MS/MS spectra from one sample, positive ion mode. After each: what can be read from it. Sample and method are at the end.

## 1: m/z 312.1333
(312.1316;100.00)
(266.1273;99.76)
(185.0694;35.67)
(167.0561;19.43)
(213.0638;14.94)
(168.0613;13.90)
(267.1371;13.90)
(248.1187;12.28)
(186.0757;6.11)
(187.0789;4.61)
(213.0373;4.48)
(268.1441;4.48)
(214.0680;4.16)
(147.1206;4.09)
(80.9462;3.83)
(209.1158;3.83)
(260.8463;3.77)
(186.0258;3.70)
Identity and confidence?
Ion C17H18N3O3+, likely [M+H]+ of C17H17N3O3; structure open. Eluted at 4.9 min.
Structure candidates for C17H17N3O3 [M+H]+, most likely first: CC(C)C(NC(=O)c1cc2c(cn1)[nH]c1ccccc12)C(=O)O, p=0.31; CC(C)C(NC(=O)c1nccc2c1[nH]c1ccccc12)C(=O)O (in silico), p=0.09; none of these, p=0.60
Fragment ions: m/z 185.0694 C11H9N2O+; m/z 213.0638 C12H9N2O2+; m/z 248.1187 C16H14N3+; m/z 266.1273 C16H16N3O+; m/z 268.1441 C16H18N3O+; m/z 312.1316 C17H18N3O3+ (precursor)

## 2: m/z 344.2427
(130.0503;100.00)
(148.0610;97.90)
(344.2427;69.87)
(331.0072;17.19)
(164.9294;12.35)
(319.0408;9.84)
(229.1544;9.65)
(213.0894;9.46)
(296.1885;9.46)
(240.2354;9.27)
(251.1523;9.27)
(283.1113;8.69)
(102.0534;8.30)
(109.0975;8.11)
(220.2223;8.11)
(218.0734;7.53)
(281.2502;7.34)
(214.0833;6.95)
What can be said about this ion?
Ion C18H34NO5+, likely [M+H]+ of C18H33NO5; structure open. Eluted at 5.4 min.
Fragment ions: m/z 102.0534 C4H8NO2+; m/z 130.0503 C5H8NO3+; m/z 148.0610 C5H10NO4+; m/z 296.1885 C16H26NO4+; m/z 344.2427 C18H34NO5+ (precursor)

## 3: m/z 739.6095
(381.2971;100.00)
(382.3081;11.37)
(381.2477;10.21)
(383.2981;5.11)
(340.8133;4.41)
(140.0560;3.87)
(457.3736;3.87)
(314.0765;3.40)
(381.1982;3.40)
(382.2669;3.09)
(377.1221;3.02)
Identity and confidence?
Ion formula C42H84NaO8+; adduct and structure open. Eluted at 7.8 min.
Fragment ions: m/z 381.2477 C18H37O8+; m/z 383.2981 C26H39O2+

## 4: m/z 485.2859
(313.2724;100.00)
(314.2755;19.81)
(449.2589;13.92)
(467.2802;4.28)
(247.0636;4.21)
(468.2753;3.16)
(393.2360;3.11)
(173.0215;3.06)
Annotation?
[M+H]+ of C22H45O9P. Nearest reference: LPG 16:0; the fit is partial. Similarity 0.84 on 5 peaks. Eluted at 6.0 min.
Fragment ions: m/z 313.2724 C19H37O3+

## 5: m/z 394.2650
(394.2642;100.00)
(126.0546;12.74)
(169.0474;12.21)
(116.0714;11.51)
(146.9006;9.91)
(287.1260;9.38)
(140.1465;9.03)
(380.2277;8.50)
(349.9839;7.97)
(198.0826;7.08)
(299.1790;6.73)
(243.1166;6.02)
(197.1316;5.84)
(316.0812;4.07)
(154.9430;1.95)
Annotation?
Ion C19H37N3NaO4+, likely [M+Na]+ of C19H37N3O4; structure open. Class: Carboxylic acids and derivatives. This ion alone may not settle the call. Eluted at 5.2 min.
Fragment ions: m/z 116.0714 C5H10NO2+; m/z 126.0546 C6H8NO2+; m/z 198.0826 C6H13N3NaO3+; m/z 394.2642 C19H37N3NaO4+ (precursor)

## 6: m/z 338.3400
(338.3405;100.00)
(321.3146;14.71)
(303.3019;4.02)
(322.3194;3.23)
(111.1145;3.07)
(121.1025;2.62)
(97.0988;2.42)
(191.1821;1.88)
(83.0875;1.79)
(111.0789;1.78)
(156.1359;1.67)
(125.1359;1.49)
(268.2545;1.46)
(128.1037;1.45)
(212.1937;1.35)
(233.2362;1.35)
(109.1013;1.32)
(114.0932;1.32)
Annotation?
Ion formula C22H44NO+; adduct and structure open. Eluted at 8.4 min.
Fragment ions: m/z 109.1013 C8H13+; m/z 111.0789 C7H11O+; m/z 121.1025 C9H13+; m/z 303.3019 C22H39+; m/z 321.3146 C22H41O+; m/z 338.3405 C22H44NO+ (precursor)

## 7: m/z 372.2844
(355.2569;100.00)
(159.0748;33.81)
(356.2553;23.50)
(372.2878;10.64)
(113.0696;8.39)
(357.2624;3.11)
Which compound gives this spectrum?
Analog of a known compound (CCCCCCCC(C)NC(CCCNC(N)=O)C(=O)O); mass difference +70.0419, +C4H6O. Formula C19H37N3O4, [M+H]+. Treat the relationship as a lead only. Eluted at 5.1 min.
Fragment ions: m/z 113.0696 C5H9N2O+; m/z 159.0748 C6H11N2O3+; m/z 355.2569 C19H35N2O4+; m/z 372.2878 C19H38N3O4+ (precursor)

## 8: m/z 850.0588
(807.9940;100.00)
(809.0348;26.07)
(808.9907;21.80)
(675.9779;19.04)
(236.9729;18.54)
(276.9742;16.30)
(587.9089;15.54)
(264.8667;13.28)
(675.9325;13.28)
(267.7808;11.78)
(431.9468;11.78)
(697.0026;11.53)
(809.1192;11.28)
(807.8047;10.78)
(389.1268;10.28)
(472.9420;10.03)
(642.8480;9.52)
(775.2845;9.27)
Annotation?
Unknown. Eluted at 7.5 min.

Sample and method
Organism: Staphylococcus epidermidis
Acquired on: maXis
Preparation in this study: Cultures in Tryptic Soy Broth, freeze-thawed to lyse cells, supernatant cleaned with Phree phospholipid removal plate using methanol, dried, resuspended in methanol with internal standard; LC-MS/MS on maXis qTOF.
Sample: setting: healthy human skin isolate; medium: Tryptic Soy Broth; material: bacterial culture supernatant extract; extract: methanol
Data set: Staphylococcus healthy skin isolates
